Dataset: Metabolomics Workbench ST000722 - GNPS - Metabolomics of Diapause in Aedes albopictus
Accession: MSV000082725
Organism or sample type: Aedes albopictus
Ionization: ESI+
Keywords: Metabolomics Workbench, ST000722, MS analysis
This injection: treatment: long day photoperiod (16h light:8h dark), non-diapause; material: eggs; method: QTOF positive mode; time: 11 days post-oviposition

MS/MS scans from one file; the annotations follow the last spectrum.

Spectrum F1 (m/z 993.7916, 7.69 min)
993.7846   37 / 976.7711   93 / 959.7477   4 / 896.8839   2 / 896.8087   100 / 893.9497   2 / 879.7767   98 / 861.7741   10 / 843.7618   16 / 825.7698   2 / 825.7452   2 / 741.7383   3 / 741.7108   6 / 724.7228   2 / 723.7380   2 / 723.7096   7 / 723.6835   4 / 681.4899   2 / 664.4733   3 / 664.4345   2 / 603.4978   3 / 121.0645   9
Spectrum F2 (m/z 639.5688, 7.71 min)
622.5420   25 "C38H72NO5+" / 604.5313   100 "C38H70NO4+" / 603.5222   6 / 602.5204   5 / 562.4963   4 / 548.4847   4 / 530.4953   2 / 368.2870   8 / 367.2803   5 / 354.2724   4 / 353.2696   3 / 342.2990   12 "C20H40NO3+" / 341.2967   18 "C23H37N2+" / 340.2925   29 / 339.2843   31 / 338.2778   17 / 337.2727   5 "C21H37O3+" / 312.2996   20 / 311.2944   20 "C20H39O2+" / 284.2672   16 / 283.2649   19 "C18H35O2+"
Spectrum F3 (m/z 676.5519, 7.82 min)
676.5490   100 "precursor" / 674.4068   1 / 659.5273   10 "C41H71O6+" / 641.6351   1 / 641.5152   1 "C41H69O5+" / 616.1827   1 / 599.5041   13 "C39H67O4+" / 571.4609   1 / 525.4594   1 / 405.2984   2 "C25H41O4+" / 381.3001   16 "C23H41O4+" / 379.2843   9 "C23H39O4+" / 377.2700   16 "C23H37O4+" / 353.2668   1 "C21H37O4+" / 317.2483   1 / 265.2537   1 "C18H33O+" / 263.2362   1 / 261.2220   4 "C18H29O+" / 243.2117   1 "C18H27+" / 184.0714   1 / 163.1482   1 / 121.0995   1
Spectrum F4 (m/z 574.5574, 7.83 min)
574.5586   100 "precursor" / 572.7177   1 / 556.5474   80 "C38H70NO+" / 544.5442   2 / 368.3889   3 / 279.1581   5 / 234.2217   11 "C16H28N+" / 224.1997   1 / 207.1759   2 / 206.1901   73 "C14H24N+" / 205.0849   2 / 189.1623   1 / 149.0220   2
Spectrum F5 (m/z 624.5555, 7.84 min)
624.5592   71 "precursor" / 607.5339   10 / 589.5210   100 "C38H69O4+" / 353.3041   6 "C22H41O3+" / 339.2897   39 "C21H39O3+" / 337.2776   15 "C24H35N+•" / 327.2907   17 "C20H39O3+" / 325.2745   30 "C20H37O3+" / 311.2574   4 "C19H35O3+"
Spectrum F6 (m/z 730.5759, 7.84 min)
730.5698   100 "precursor" / 728.2518   1 / 712.5665   1 / 589.5576   38 "C39H73O3+" / 466.3293   1 / 462.2983   2 "C23H45NO6P+" / 392.2941   19 / 339.2907   34 "C21H39O3+" / 307.2993   1 / 294.3156   1 / 265.2544   1 / 184.0732   9 "C5H15NO4P+"
Spectrum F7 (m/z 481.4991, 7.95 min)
481.4977   100 "precursor" / 464.5058   2 / 463.4892   37 "C32H63O+" / 445.4786   17 "C32H61+" / 445.4411   2 / 340.2939   3 / 251.2740   2 "C18H35+" / 165.1637   2 "C12H21+" / 153.1624   2 "C11H21+" / 151.1443   2 / 137.1323   3 "C10H17+" / 135.1164   3 "C10H15+" / 125.1347   2 / 123.1168   4 "C9H15+" / 111.1163   4 "C8H15+" / 109.1014   6 "C8H13+" / 97.1006   7 "C7H13+" / 95.0857   8 "C7H11+" / 83.0840   4 / 81.0709   6 "C6H9+" / 67.0547   3 "C5H7+" / 57.0721   2
Spectrum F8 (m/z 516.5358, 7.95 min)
516.5360   34 "precursor" / 499.5070   19 "C32H67O3+" / 481.4991   100 "C32H65O2+" / 463.4886   49 "C32H63O+" / 445.4769   32 "C32H61+" / 409.4430   2 / 403.4258   2 / 389.4187   2 / 349.3813   2 / 151.1475   2 / 139.1469   2 / 137.1315   5 "C10H17+" / 125.1312   3 / 123.1171   5 "C9H15+" / 111.1171   4 / 109.1016   5 "C8H13+" / 97.1018   5 "C7H13+" / 95.0857   5 "C7H11+" / 83.0862   3 / 81.0706   5 "C6H9+" / 71.0875   2 / 67.0562   2
Spectrum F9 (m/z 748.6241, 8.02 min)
748.6224   100 "precursor" / 746.2301   1 / 607.5681   22 "C39H75O4+" / 606.6165   1 / 606.5513   1 / 184.0731   18 "C5H15NO4P+"
Spectrum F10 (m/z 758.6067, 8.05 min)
758.5960   90 "precursor" / 756.1854   1 / 617.5883   100 "C41H77O3+" / 306.2807   1 / 184.0734   12 "C5H15NO4P+"
Spectrum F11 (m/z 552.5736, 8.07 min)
552.5706   100 "precursor" / 550.8083   2 / 535.5428   6 "C36H71O2+" / 535.5047   1 / 534.5568   24 "C36H72NO+" / 534.5273   9 / 516.5162   1 / 496.2782   1 / 476.2343   1 / 440.2155   1 / 340.3555   7 "C22H46NO+" / 305.2463   1 / 282.2738   1 / 264.2684   6 "C18H34N+" / 252.2735   1 / 230.2465   4 "C14H32NO+" / 212.2370   15 "C14H30N+"
Spectrum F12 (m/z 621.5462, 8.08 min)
621.5464   100 "precursor" / 604.4966   1 / 603.5363   82 "C39H71O4+" / 529.4987   2 / 511.4777   1 / 341.3063   6 "C21H41O3+" / 339.2895   63 "C21H39O3+" / 337.2751   4 "C21H37O3+" / 265.2539   4 "C18H33O+" / 263.2393   1 / 247.2422   1 / 135.1160   1
Spectrum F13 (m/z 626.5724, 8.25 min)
626.5720   65 "precursor" / 609.5536   8 / 609.5115   2 / 591.5338   100 "C38H71O4+" / 549.4895   2 / 355.3224   12 "C22H43O3+" / 355.2762   1 / 353.3067   3 / 353.2675   3 / 341.3044   4 "C21H41O3+" / 339.2888   22 "C21H39O3+" / 327.2901   26 "C20H39O3+" / 325.2751   3 / 313.2733   3 / 311.2579   14 "C19H35O3+"
Spectrum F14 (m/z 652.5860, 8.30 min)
635.6064   2 / 635.5596   10 "C40H75O5+" / 635.5221   2 / 635.3881   1 / 617.5503   100 "C40H73O4+" / 575.5100   8 / 549.5004   1 / 381.3372   3 / 381.3023   9 "C23H41O4+" / 379.2849   4 / 355.3227   12 / 355.2858   1 / 353.3061   34 "C22H41O3+" / 353.2694   9 "C21H37O4+" / 351.2527   3 / 339.2912   32 / 337.2762   10 "C24H35N+•" / 311.2930   7 "C20H39O2+" / 311.2586   5 "C19H35O3+" / 297.2798   8 "C19H37O2+" / 279.2632   1 / 265.2511   2
Spectrum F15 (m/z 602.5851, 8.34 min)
602.5836   100 "precursor" / 584.5764   81 "C40H74NO+" / 572.5664   5 / 384.3067   1 / 368.3776   6 / 324.3290   1 / 262.2528   3 / 252.2359   1 / 235.2039   2 / 234.2204   66 "C16H28N+" / 206.1878   1
Spectrum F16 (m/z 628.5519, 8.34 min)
628.5516   100 "precursor" / 551.5038   34 "C35H67O4+" / 523.4752   9 / 467.4069   2 / 439.3796   2 / 411.3465   3 / 383.3161   8 "C23H43O4+" / 355.2846   90 "C21H39O4+" / 327.2521   3 / 239.2371   3
Spectrum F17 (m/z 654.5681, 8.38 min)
654.5671   56 "precursor" / 652.4889   2 / 637.5386   5 "C39H73O6+" / 577.5192   77 "C37H69O4+" / 549.4880   7 "C35H65O4+" / 383.3163   14 "C23H43O4+" / 381.2997   100 "C23H41O4+" / 355.2839   70 "C21H39O4+" / 353.2689   17 "C21H37O4+" / 265.2529   6 "C18H33O+" / 247.2409   2 / 239.2369   4 / 135.1153   1
Spectrum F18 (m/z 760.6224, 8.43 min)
619.6027   100 "C41H79O3+" / 575.5109   2 / 184.0727   13 "C5H15NO4P+"
Spectrum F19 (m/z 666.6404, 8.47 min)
666.6385   100 "precursor" / 664.5230   1 / 649.5762   2 / 631.5655   19 / 395.3450   1 / 367.3195   10 "C23H43O3+" / 339.2875   11 "C21H39O3+" / 311.2948   21 "C20H39O2+"
Spectrum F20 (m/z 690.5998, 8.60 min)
673.5847   15 / 673.4515   1 / 672.6152   2 / 672.5764   1 / 655.5880   3 / 655.5577   8 / 575.5081   25 "C40H65NO+•" / 549.4873   100 "C35H65O4+" / 547.4742   5 "C35H63O4+" / 531.5335   3 / 417.3353   2 / 413.2618   2 / 381.3145   1 / 369.3384   23 / 361.2698   3 / 287.2350   3 / 269.2245   2 / 253.2141   1
Spectrum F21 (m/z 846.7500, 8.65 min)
846.7481   100 "precursor" / 829.7302   3 "C53H97O6+" / 828.7324   1 / 828.6992   2 / 788.6176   12 / 744.6347   2 / 661.6177   1 / 617.5170   1 "C39H69O5+" / 603.5285   1 / 592.5098   1 / 575.5068   30 "C37H67O4+" / 574.5064   2 "C33H68NO6+" / 574.4797   3 "C36H64NO4+" / 573.4902   5 "C37H65O4+" / 561.4974   1 / 561.4512   1 / 549.4940   3 / 548.4761   3 / 547.4750   12 "C35H63O4+" / 547.4480   2 / 545.4755   1 / 184.0723   2
Spectrum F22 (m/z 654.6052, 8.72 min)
654.6070   72 "precursor" / 637.6135   3 / 637.5805   6 "C40H77O5+" / 637.5565   1 / 619.5651   100 "C40H75O4+" / 577.5173   7 "C37H69O4+" / 547.4633   1 / 383.3526   26 "C24H47O3+" / 382.1329   1 / 381.3031   8 / 369.3419   2 / 369.3210   1 / 355.3186   11 "C22H43O3+" / 355.2844   6 "C21H39O4+" / 353.2570   1 / 341.3026   1 / 339.2892   10 "C21H39O3+" / 327.3328   2 / 311.2570   19 "C19H35O3+"
Spectrum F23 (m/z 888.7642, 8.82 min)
888.7512   100 / 885.8953   2 / 871.7379   8 "C55H99O7+" / 870.7274   1 / 853.7243   24 "C55H97O6+" / 835.7272   1 / 617.5079   7 / 616.4989   3 / 601.5240   2 / 599.5069   8 "C39H67O4+" / 591.5079   1 / 591.4838   2 "C36H65NO5+•" / 590.5034   1 / 590.4747   2 "C36H64NO5+" / 589.4844   3 "C37H65O5+" / 575.5013   7 "C37H67O4+" / 574.4936   5 "C37H66O4+•" / 573.4926   10 / 571.4762   3 / 547.4711   1 / 339.2949   1 / 59.0619   1
Spectrum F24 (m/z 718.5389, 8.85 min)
718.5370   100 "precursor" / 713.5555   2 / 701.6175   2 / 700.6758   1 / 700.5818   2 / 603.5431   3 / 603.5209   3 / 577.5190   97 "C37H69O4+" / 576.5132   4 / 575.6761   2 / 575.4942   1 / 308.2953   1 / 265.2474   1 / 184.0712   5
Spectrum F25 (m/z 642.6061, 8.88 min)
642.6027   20 "precursor" / 625.5948   1 / 607.5665   100 "C39H75O4+" / 369.3402   6 / 341.3043   18 "C21H41O3+" / 313.2759   5

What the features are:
F1 (993.7916): Not annotated.
F2 (639.5688): Composition C38H75N2O5+; not identified further. This ion alone may not settle the call.
F3 (676.5519): Tentative composition C41H74NO6+.
F4 (574.5574): Composition C38H72NO2+; not identified further.
F5 (624.5555): [M+NH4]+ of DG 35:2, C38H70O5 (rule-based lipid annotation). Sum composition; the individual chains are not resolved.
F6 (730.5759): Composition C41H81NO7P+; not identified further. Class: Glycerophospholipids.
F7 (481.4991): Composition C32H65O2+; not identified further. Class: Fatty Acyls. Co-elutes with F8, which gives this ion as a fragment: possibly formed in the source.
F8 (516.5358): Likely formula C32H66O3 ([M+NH4]+, ion C32H70NO3+).
F9 (748.6241): [M+H]+ of PC O-34:0, C42H86NO7P (rule-based lipid annotation).
F10 (758.6067): Composition C43H85NO7P+; not identified further. Class: Glycerophospholipids.
F11 (552.5736): Likely formula C36H73NO2 ([M+H]+, ion C36H74NO2+).
Candidates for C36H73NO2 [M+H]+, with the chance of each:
  CCCCCCCCCCCCCCCCCCCCCC(=O)NC(CO)CCCCCCCCCCCC (in silico), p=0.11
  CCCCCCCCCCCCCCCCCCCCCC(=O)NC(C)C(O)CCCCCCCCCCC (in silico), p=0.06
  not listed, p=0.83
F12 (621.5462): Likely formula C39H72O5 ([M+H]+, ion C39H73O5+). Class: Glycerolipids.
F13 (626.5724): Fragments are those of a diacylglycerol. Mass fits DG 35:1, C38H72O5, as [M+NH4]+. Only the total of carbons and double bonds is known.
F14 (652.5860): Composition C40H78NO5+; not identified further.
F15 (602.5851): Tentative composition C40H76NO2+.
F16 (628.5519): Likely formula C37H70O6 ([M+NH4]+, ion C37H74NO6+). Class: Glycerolipids.
F17 (654.5681): Likely formula C39H72O6 ([M+NH4]+, ion C39H76NO6+). Class: Glycerolipids.
F18 (760.6224): Composition C43H87NO7P+; not identified further. Class: Glycerophospholipids.
F19 (666.6404): Composition C42H84NO4+; not identified further.
F20 (690.5998): Composition C43H80NO5+; not identified further. Class: Glycerolipids.
F21 (846.7500): Likely formula C53H96O6 ([M+NH4]+, ion C53H100NO6+). Class: Glycerolipids.
F22 (654.6052): Level 3: DG 37:1 | C40H76O5 | [M+NH4]+.
F23 (888.7642): Composition C55H102NO7+; not identified further. Class: Glycerolipids.
F24 (718.5389): Level 3: PE 34:1 | C39H76NO8P | [M+H]+.
F25 (642.6061): Likely formula C39H76O5 ([M+NH4]+, ion C39H80NO5+). Class: Glycerolipids.
